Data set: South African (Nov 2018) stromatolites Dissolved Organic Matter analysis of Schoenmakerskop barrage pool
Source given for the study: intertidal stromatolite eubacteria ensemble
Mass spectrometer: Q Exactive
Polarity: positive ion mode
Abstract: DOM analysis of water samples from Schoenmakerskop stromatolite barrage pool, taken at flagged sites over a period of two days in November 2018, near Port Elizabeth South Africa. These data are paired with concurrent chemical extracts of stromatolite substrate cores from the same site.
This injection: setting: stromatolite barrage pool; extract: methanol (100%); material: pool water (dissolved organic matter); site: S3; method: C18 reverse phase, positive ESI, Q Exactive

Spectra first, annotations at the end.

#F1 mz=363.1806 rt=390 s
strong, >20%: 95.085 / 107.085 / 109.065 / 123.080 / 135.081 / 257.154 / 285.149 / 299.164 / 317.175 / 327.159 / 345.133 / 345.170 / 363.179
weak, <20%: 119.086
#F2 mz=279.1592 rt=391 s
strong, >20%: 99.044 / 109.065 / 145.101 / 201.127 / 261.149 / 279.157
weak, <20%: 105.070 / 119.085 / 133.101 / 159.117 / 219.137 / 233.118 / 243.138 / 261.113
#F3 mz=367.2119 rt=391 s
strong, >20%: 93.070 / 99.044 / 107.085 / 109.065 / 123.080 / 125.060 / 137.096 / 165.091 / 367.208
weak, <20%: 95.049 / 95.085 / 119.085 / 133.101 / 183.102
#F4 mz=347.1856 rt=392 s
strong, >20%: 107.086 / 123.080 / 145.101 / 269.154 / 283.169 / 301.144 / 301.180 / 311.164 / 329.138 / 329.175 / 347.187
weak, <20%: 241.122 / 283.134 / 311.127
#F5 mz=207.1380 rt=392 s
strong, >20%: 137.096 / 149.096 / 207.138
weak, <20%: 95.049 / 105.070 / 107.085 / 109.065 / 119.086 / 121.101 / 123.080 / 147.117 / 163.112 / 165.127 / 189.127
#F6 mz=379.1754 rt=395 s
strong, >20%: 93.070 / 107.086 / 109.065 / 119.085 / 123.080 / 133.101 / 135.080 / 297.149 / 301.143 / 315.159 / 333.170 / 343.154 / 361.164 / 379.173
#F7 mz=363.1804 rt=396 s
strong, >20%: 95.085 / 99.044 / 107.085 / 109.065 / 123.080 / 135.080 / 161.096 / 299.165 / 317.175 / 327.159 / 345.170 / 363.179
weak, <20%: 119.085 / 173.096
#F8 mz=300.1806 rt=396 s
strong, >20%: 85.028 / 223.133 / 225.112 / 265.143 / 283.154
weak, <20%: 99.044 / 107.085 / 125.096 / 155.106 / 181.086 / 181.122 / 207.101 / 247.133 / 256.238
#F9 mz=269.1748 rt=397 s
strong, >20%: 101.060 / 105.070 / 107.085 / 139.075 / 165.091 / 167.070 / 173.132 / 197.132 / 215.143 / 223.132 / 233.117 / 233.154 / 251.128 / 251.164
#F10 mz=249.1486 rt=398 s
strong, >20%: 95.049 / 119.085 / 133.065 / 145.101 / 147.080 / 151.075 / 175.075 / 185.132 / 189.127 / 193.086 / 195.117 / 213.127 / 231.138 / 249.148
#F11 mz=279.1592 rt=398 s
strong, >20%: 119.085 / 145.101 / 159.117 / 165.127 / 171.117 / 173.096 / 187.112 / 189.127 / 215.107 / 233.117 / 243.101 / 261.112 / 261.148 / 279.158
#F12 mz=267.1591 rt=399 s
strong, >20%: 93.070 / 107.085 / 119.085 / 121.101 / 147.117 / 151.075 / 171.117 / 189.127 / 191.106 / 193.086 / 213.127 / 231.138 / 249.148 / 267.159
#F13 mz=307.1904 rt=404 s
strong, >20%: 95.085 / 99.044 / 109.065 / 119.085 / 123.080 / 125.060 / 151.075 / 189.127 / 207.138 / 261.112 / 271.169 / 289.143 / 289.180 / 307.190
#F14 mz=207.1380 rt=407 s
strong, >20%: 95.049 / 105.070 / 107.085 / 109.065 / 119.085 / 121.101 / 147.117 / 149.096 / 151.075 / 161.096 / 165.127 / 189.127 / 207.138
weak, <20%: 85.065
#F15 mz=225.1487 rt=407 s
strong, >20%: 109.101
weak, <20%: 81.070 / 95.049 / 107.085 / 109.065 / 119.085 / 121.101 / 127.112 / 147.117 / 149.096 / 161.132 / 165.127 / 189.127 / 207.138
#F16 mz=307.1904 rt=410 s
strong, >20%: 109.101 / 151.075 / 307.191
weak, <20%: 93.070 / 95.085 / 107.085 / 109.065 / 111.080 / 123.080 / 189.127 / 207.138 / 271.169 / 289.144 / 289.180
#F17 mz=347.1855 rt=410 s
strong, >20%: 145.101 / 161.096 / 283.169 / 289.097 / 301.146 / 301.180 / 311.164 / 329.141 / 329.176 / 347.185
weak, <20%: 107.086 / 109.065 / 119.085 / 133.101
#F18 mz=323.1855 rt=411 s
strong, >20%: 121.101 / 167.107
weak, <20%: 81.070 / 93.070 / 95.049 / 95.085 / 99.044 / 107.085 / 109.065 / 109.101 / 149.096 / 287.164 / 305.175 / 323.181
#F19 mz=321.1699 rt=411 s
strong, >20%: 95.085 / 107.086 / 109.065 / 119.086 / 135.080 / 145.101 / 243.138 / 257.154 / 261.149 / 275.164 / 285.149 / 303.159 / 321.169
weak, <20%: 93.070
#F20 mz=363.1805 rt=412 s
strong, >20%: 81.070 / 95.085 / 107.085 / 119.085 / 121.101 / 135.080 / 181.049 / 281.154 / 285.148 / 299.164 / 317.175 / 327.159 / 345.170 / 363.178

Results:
F1 (363.1806): Ion formula C20H27O6+; adduct and structure open.
Annotated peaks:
- m/z 95.085 C7H11+
- m/z 107.085 C8H11+
- m/z 109.065 C7H9O+
- m/z 119.086 C9H11+
- m/z 123.080 C8H11O+
- m/z 135.081 C9H11O+
- m/z 257.154 C17H21O2+
- m/z 285.149 C18H21O3+ (loss of C2H6O3)
- m/z 299.164 C19H23O3+ (loss of CH2O2 + H2O)
- m/z 317.175 C19H25O4+ (loss of CH2O2)
- m/z 327.159 C20H23O4+ (loss of 2 H2O)
- m/z 345.170 C20H25O5+ (loss of H2O)
- m/z 363.179 C20H27O6+ precursor
F2 (279.1592): Not annotated.
F3 (367.2119): Ion formula C20H31O6+; adduct and structure open.
Annotated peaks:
- m/z 93.070 C7H9+
- m/z 95.049 C6H7O+
- m/z 95.085 C7H11+
- m/z 99.044 C5H7O2+
- m/z 107.085 C8H11+
- m/z 109.065 C7H9O+
- m/z 119.085 C9H11+
- m/z 123.080 C8H11O+
- m/z 125.060 C7H9O2+
- m/z 133.101 C10H13+
- m/z 137.096 C9H13O+
- m/z 165.091 C10H13O2+
- m/z 183.102 C10H15O3+
- m/z 367.208 C20H31O6+ precursor
F4 (347.1856): Ion formula C20H27O5+; adduct and structure open.
Annotated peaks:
- m/z 107.086 C8H11+
- m/z 123.080 C8H11O+
- m/z 145.101 C11H13+
- m/z 241.122 C16H17O2+
- m/z 269.154 C18H21O2+ (loss of C2H6O3)
- m/z 283.134 C18H19O3+ (loss of C2H8O2)
- m/z 283.169 C19H23O2+ (loss of CH2O2 + H2O)
- m/z 301.144 C18H21O4+ (loss of C2H6O)
- m/z 301.180 C19H25O3+ (loss of CH2O2)
- m/z 311.164 C20H23O3+ (loss of 2 H2O)
- m/z 329.175 C20H25O4+ (loss of H2O)
- m/z 347.187 C20H27O5+ precursor
F5 (207.1380): Ion formula C13H19O2+; adduct and structure open. Estimated probability 0.99.
Annotated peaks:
- m/z 95.049 C6H7O+
- m/z 105.070 C8H9+
- m/z 107.085 C8H11+
- m/z 109.065 C7H9O+ (loss of C6H10O)
- m/z 119.086 C9H11+ (loss of C4H8O2)
- m/z 123.080 C8H11O+ (loss of C5H8O)
- m/z 137.096 C9H13O+ (loss of C4H6O)
- m/z 147.117 C11H15+ (loss of C2H4O2)
- m/z 149.096 C10H13O+ (loss of C3H6O)
- m/z 163.112 C11H15O+ (loss of C2H4O)
- m/z 165.127 C11H17O+ (loss of C2H2O)
- m/z 189.127 C13H17O+ (loss of H2O)
- m/z 207.138 C13H19O2+ precursor
F6 (379.1754): Likely formula C20H26O7 ([M+H]+, ion C20H27O7+). Estimated probability 0.94.
Annotated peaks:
- m/z 93.070 C7H9+
- m/z 107.086 C8H11+
- m/z 109.065 C7H9O+
- m/z 119.085 C9H11+
- m/z 123.080 C8H11O+
- m/z 133.101 C10H13+
- m/z 135.080 C9H11O+
- m/z 297.149 C19H21O3+ (loss of CH6O4)
- m/z 301.143 C18H21O4+ (loss of C2H6O3)
- m/z 315.159 C19H23O4+ (loss of CH2O2 + H2O)
- m/z 333.170 C19H25O5+ (loss of CH2O2)
- m/z 343.154 C20H23O5+ (loss of 2 H2O)
- m/z 361.164 C20H25O6+ (loss of H2O)
- m/z 379.173 C20H27O7+ precursor
F7 (363.1804): Ion formula C20H27O6+; adduct and structure open. Estimated probability 1.00.
Annotated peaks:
- m/z 95.085 C7H11+
- m/z 99.044 C5H7O2+
- m/z 107.085 C8H11+
- m/z 109.065 C7H9O+
- m/z 119.085 C9H11+
- m/z 123.080 C8H11O+
- m/z 135.080 C9H11O+
- m/z 161.096 C11H13O+
- m/z 173.096 C12H13O+
- m/z 299.165 C19H23O3+ (loss of CH2O2 + H2O)
- m/z 317.175 C19H25O4+ (loss of CH2O2)
- m/z 327.159 C20H23O4+ (loss of 2 H2O)
- m/z 345.170 C20H25O5+ (loss of H2O)
- m/z 363.179 C20H27O6+ precursor
F8 (300.1806): Likely formula C15H22O5 ([M+NH4]+, ion C15H26NO5+).
Annotated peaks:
- m/z 85.028 C4H5O2+
- m/z 99.044 C5H7O2+
- m/z 107.085 C8H11+
- m/z 125.096 C8H13O+
- m/z 155.106 C9H15O2+
- m/z 181.086 C10H13O3+
- m/z 181.122 C11H17O2+
- m/z 207.101 C12H15O3+ (loss of C3H11NO2)
- m/z 223.133 C13H19O3+ (loss of C2H7NO2)
- m/z 225.112 C12H17O4+ (loss of C3H9NO)
- m/z 247.133 C15H19O3+ (loss of 2 H2O + NH3)
- m/z 265.143 C15H21O4+ (loss of H2O + NH3)
- m/z 283.154 C15H23O5+ (loss of NH3)
F9 (269.1748): Ion formula C15H25O4+; adduct and structure open. Estimated probability 0.99.
Annotated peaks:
- m/z 101.060 C5H9O2+
- m/z 105.070 C8H9+
- m/z 107.085 C8H11+
- m/z 139.075 C8H11O2+
- m/z 165.091 C10H13O2+
- m/z 167.070 C9H11O3+
- m/z 173.132 C13H17+ (loss of C2H8O4)
- m/z 197.132 C15H17+ (loss of H8O4)
- m/z 215.143 C15H19O+ (loss of 3 H2O)
- m/z 223.132 C13H19O3+ (loss of C2H6O)
- m/z 233.154 C15H21O2+ (loss of 2 H2O)
- m/z 251.164 C15H23O3+ (loss of H2O)
F10 (249.1486): Ion formula C15H21O3+; adduct and structure open. Estimated probability 1.00.
Annotated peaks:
- m/z 95.049 C6H7O+
- m/z 119.085 C9H11+
- m/z 133.065 C9H9O+
- m/z 145.101 C11H13+
- m/z 147.080 C10H11O+
- m/z 151.075 C9H11O2+ (loss of C6H10O)
- m/z 175.075 C11H11O2+ (loss of C4H10O)
- m/z 185.132 C14H17+ (loss of CH2O2 + H2O)
- m/z 189.127 C13H17O+ (loss of C2H4O2)
- m/z 193.086 C11H13O3+ (loss of C4H8)
- m/z 195.117 C15H15+ (loss of 3 H2O)
- m/z 213.127 C15H17O+ (loss of 2 H2O)
- m/z 231.138 C15H19O2+ (loss of H2O)
- m/z 249.148 C15H21O3+ precursor
F11 (279.1592): Ion formula C16H23O4+; adduct and structure open.
Annotated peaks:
- m/z 119.085 C9H11+
- m/z 145.101 C11H13+
- m/z 159.117 C12H15+
- m/z 165.127 C11H17O+
- m/z 171.117 C13H15+
- m/z 173.096 C12H13O+
- m/z 187.112 C13H15O+ (loss of C3H8O3)
- m/z 189.127 C13H17O+ (loss of C3H6O3)
- m/z 215.107 C14H15O2+ (loss of C2H8O2)
- m/z 233.117 C14H17O3+ (loss of C2H6O)
- m/z 261.148 C16H21O3+ (loss of H2O)
- m/z 279.158 C16H23O4+ precursor
F12 (267.1591): Ion formula C15H23O4+; adduct and structure open.
Annotated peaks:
- m/z 93.070 C7H9+
- m/z 107.085 C8H11+
- m/z 119.085 C9H11+
- m/z 147.117 C11H15+
- m/z 151.075 C9H11O2+
- m/z 171.117 C13H15+ (loss of C2H8O4)
- m/z 189.127 C13H17O+ (loss of C2H6O3)
- m/z 191.106 C12H15O2+ (loss of C3H8O2)
- m/z 193.086 C11H13O3+ (loss of C4H10O)
- m/z 213.127 C15H17O+ (loss of 3 H2O)
- m/z 231.138 C15H19O2+ (loss of 2 H2O)
- m/z 249.148 C15H21O3+ (loss of H2O)
- m/z 267.159 C15H23O4+ precursor
F13 (307.1904): Ion formula C18H27O4+; adduct and structure open. Estimated probability 0.99.
Annotated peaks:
- m/z 95.085 C7H11+
- m/z 99.044 C5H7O2+
- m/z 109.065 C7H9O+
- m/z 119.085 C9H11+
- m/z 123.080 C8H11O+
- m/z 125.060 C7H9O2+
- m/z 151.075 C9H11O2+
- m/z 189.127 C13H17O+
- m/z 207.138 C13H19O2+
- m/z 271.169 C18H23O2+ (loss of 2 H2O)
- m/z 289.180 C18H25O3+ (loss of H2O)
- m/z 307.190 C18H27O4+ precursor
F14 (207.1380): Ion formula C13H19O2+; adduct and structure open. Estimated probability 1.00.
Annotated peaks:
- m/z 85.065 C5H9O+
- m/z 95.049 C6H7O+
- m/z 105.070 C8H9+
- m/z 107.085 C8H11+
- m/z 109.065 C7H9O+ (loss of C6H10O)
- m/z 119.085 C9H11+ (loss of C4H8O2)
- m/z 147.117 C11H15+ (loss of C2H4O2)
- m/z 149.096 C10H13O+ (loss of C3H6O)
- m/z 151.075 C9H11O2+ (loss of C4H8)
- m/z 161.096 C11H13O+ (loss of C2H6O)
- m/z 165.127 C11H17O+ (loss of C2H2O)
- m/z 189.127 C13H17O+ (loss of H2O)
- m/z 207.138 C13H19O2+ precursor
F15 (225.1487): Ion formula C13H21O3+; adduct and structure open.
Annotated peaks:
- m/z 81.070 C6H9+
- m/z 95.049 C6H7O+
- m/z 107.085 C8H11+
- m/z 109.065 C7H9O+
- m/z 109.101 C8H13+
- m/z 119.085 C9H11+
- m/z 127.112 C8H15O+ (loss of C5H6O2)
- m/z 147.117 C11H15+ (loss of C2H6O3)
- m/z 149.096 C10H13O+ (loss of C3H8O2)
- m/z 161.132 C12H17+ (loss of CH2O2 + H2O)
- m/z 165.127 C11H17O+ (loss of C2H4O2)
- m/z 189.127 C13H17O+ (loss of 2 H2O)
- m/z 207.138 C13H19O2+ (loss of H2O)
F16 (307.1904): Ion formula C18H27O4+; adduct and structure open.
Annotated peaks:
- m/z 93.070 C7H9+
- m/z 95.085 C7H11+
- m/z 107.085 C8H11+
- m/z 109.065 C7H9O+
- m/z 109.101 C8H13+
- m/z 111.080 C7H11O+
- m/z 123.080 C8H11O+
- m/z 151.075 C9H11O2+
- m/z 189.127 C13H17O+
- m/z 207.138 C13H19O2+
- m/z 271.169 C18H23O2+ (loss of 2 H2O)
- m/z 289.180 C18H25O3+ (loss of H2O)
- m/z 307.191 C18H27O4+ precursor
F17 (347.1855): Ion formula C20H27O5+; adduct and structure open. Estimated probability 0.99.
Annotated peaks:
- m/z 107.086 C8H11+
- m/z 109.065 C7H9O+
- m/z 119.085 C9H11+
- m/z 133.101 C10H13+
- m/z 145.101 C11H13+
- m/z 161.096 C11H13O+
- m/z 283.169 C19H23O2+ (loss of CH2O2 + H2O)
- m/z 301.180 C19H25O3+ (loss of CH2O2)
- m/z 311.164 C20H23O3+ (loss of 2 H2O)
- m/z 329.176 C20H25O4+ (loss of H2O)
- m/z 347.185 C20H27O5+ precursor
F18 (323.1855): Ion formula C18H27O5+; adduct and structure open.
Annotated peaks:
- m/z 81.070 C6H9+
- m/z 93.070 C7H9+
- m/z 95.049 C6H7O+
- m/z 95.085 C7H11+
- m/z 99.044 C5H7O2+
- m/z 107.085 C8H11+
- m/z 109.065 C7H9O+
- m/z 109.101 C8H13+
- m/z 149.096 C10H13O+
- m/z 167.107 C10H15O2+
- m/z 287.164 C18H23O3+ (loss of 2 H2O)
- m/z 305.175 C18H25O4+ (loss of H2O)
F19 (321.1699): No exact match. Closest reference: artemisinin, CC1CCC2C(C)C(=O)OC3OC4(C)CCC1C32OO4 ([M+H-H2O]+ 265.1434), shifted by +56.0262 (+C3H4O). That gives C18H25O5+. Treat the relationship as a lead only.
Annotated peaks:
- m/z 93.070 C7H9+
- m/z 95.085 C7H11+
- m/z 107.086 C8H11+
- m/z 109.065 C7H9O+
- m/z 119.086 C9H11+
- m/z 135.080 C9H11O+
- m/z 145.101 C11H13+
- m/z 243.138 C16H19O2+ (loss of C2H6O3)
- m/z 257.154 C17H21O2+ (loss of CH2O2 + H2O)
- m/z 261.149 C16H21O3+ (loss of C2H4O2)
- m/z 275.164 C17H23O3+ (loss of CH2O2)
- m/z 285.149 C18H21O3+ (loss of 2 H2O)
- m/z 303.159 C18H23O4+ (loss of H2O)
- m/z 321.169 C18H25O5+ precursor
F20 (363.1805): Likely formula C20H26O6 ([M+H]+, ion C20H27O6+).
Annotated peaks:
- m/z 81.070 C6H9+
- m/z 95.085 C7H11+
- m/z 107.085 C8H11+
- m/z 119.085 C9H11+
- m/z 135.080 C9H11O+
- m/z 181.049 C9H9O4+
- m/z 281.154 C19H21O2+ (loss of CH6O4)
- m/z 285.148 C18H21O3+ (loss of C2H6O3)
- m/z 299.164 C19H23O3+ (loss of CH2O2 + H2O)
- m/z 317.175 C19H25O4+ (loss of CH2O2)
- m/z 327.159 C20H23O4+ (loss of 2 H2O)
- m/z 345.170 C20H25O5+ (loss of H2O)
- m/z 363.178 C20H27O6+ precursor
